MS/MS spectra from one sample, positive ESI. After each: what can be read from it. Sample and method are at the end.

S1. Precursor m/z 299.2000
81.070 : 27 = C6H9+, 97.065 : 25 = C6H9O+, 107.086 : 45 = C8H11+, 119.086 : 26 = C9H11+, 121.102 : 27 = C9H13+, 123.081 : 38 = C8H11O+, 133.102 : 24 = C10H13+, 157.101 : 27 = C12H13+, 159.081 : 25 = C11H11O+, 173.096 : 29 = C12H13O+, 175.112 : 27 = C12H15O+, 241.160 : 32 = C17H21O+, 243.138 : 100 = C16H19O2+, 299.199 : 78 = C20H27O2+ (precursor)
Tentative composition C20H27O2+. (p = 0.79). Elutes at 6.6 min.

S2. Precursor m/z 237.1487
99.044 : 9 = C5H7O2+, 133.101 : 13 = C10H13+, 135.080 : 8 = C9H11O+, 137.096 : 10 = C9H13O+, 149.097 : 9 = C10H13O+, 159.117 : 23 = C12H15+, 163.075 : 8 = C10H11O2+, 173.132 : 11 = C13H17+, 177.128 : 22 = C12H17O+, 179.107 : 10 = C11H15O2+, 181.086 : 11 = C10H13O3+, 191.143 : 24 = C13H19O+, 219.138 : 22 = C14H19O2+, 237.149 : 100 = C14H21O3+ (precursor)
C14H21O3+; most likely C14H20O3 as [M+H]+. No structure assigned. (p = 0.88). Elutes at 6.7 min.

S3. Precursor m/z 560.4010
87.044 : 7 = C4H7O2+, 89.060 : 100 = C4H9O2+, 101.060 : 9 = C5H9O2+, 103.075 : 71 = C5H11O2+, 115.075 : 17 = C6H11O2+, 117.091 : 21 = C6H13O2+, 133.086 : 60 = C6H13O3+, 144.053 : 17, 147.102 : 36 = C7H15O3+, 161.118 : 20 = C8H17O3+, 173.117 : 8 = C9H17O3+, 191.129 : 8 = C9H19O4+, 205.143 : 6 = C10H21O4+, 421.175 : 15
C26H58NO11+; most likely C26H54O11 as [M+NH4]+. No structure assigned. Likely class: Organooxygen compounds. (p = 0.94). Elutes at 6.7 min.

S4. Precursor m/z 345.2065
137.060 : 16 = C8H9O2+, 149.060 : 15 = C9H9O2+, 157.101 : 7 = C12H13+, 159.117 : 9 = C12H15+, 161.097 : 6 = C11H13O+, 187.112 : 7 = C13H15O+, 205.123 : 8 = C13H17O2+, 229.123 : 6 = C15H17O2+, 239.107 : 6, 253.160 : 8 = C18H21O+, 257.117 : 13 = C16H17O3+, 289.144 : 8 = C17H21O4+, 327.159 : 6, 345.208 : 100 = C21H29O4+ (precursor)
The ion is C21H29O4+. (p = 1.00). Elutes at 6.8 min.

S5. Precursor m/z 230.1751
85.065 : 2, 107.086 : 3, 109.101 : 7 = C8H13+, 111.080 : 6 = C7H11O+, 119.086 : 8 = C9H11+, 121.101 : 27 = C9H13+, 135.117 : 5 = C10H15+, 137.096 : 34 = C9H13O+, 149.133 : 19 = C11H17+, 153.128 : 5 = C10H17O+, 159.117 : 5 = C12H15+, 177.128 : 38 = C12H17O+, 195.138 : 100 = C12H19O2+, 213.149 : 14 = C12H21O3+
C12H24NO3+; most likely C12H20O3 as [M+NH4]+. No structure assigned. Likely class: Lactones. (p = 0.97). Elutes at 6.8 min.

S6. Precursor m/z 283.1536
97.065 : 35 = C6H9O+, 107.086 : 10 = C8H11+, 113.060 : 8 = C6H9O2+, 123.081 : 9 = C8H11O+, 139.075 : 100 = C8H11O2+, 177.128 : 10 = C12H17O+, 181.086 : 11 = C10H13O3+, 203.144 : 10 = C14H19O+, 205.123 : 14 = C13H17O2+, 219.138 : 9 = C14H19O2+, 223.133 : 16 = C13H19O3+, 247.132 : 8 = C15H19O3+, 265.143 : 15 = C15H21O4+, 283.153 : 13 = C15H23O5+ (precursor)
The ion is C15H23O5+. (p = 1.00). Elutes at 6.8 min.

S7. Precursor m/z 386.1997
105.070 : 8 = C8H9+, 122.027 : 53 = C3H8NO2S+, 123.081 : 8 = C8H11O+, 131.085 : 8 = C10H11+, 137.096 : 52 = C9H13O+, 150.091 : 16 = C9H12NO+, 173.096 : 9 = C12H13O+, 191.107 : 95 = C12H15O2+, 209.118 : 43 = C12H17O3+, 241.090 : 16 = C12H17O3S+, 247.170 : 61 = C16H23O2+, 265.180 : 100 = C16H25O3+, 297.151 : 9 = C16H25O3S+, 386.204 : 35 = C19H32NO5S+ (precursor)
C19H32NO5S+; most likely C19H31NO5S as [M+H]+. No structure assigned. (p = 0.83). Elutes at 6.8 min.

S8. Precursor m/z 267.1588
119.086 : 4, 123.081 : 8 = C8H11O+, 135.117 : 4, 151.076 : 100 = C9H11O2+, 171.117 : 4 = C13H15+, 181.086 : 7 = C10H13O3+, 183.102 : 4, 189.128 : 32 = C13H17O+, 193.086 : 52 = C11H13O3+, 207.138 : 5 = C13H19O2+, 211.097 : 30 = C11H15O4+, 231.138 : 7 = C15H19O2+, 249.149 : 50 = C15H21O3+, 267.159 : 77 = C15H23O4+ (precursor)
The ion is C15H23O4+. (p = 1.00). Elutes at 6.9 min.

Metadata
Sample origin: Pseudo-nitzschia hasleana
Mass spectrometer: Q-Exactive
Run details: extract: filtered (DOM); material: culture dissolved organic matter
Project: Pseudonitzschia Metabolomes
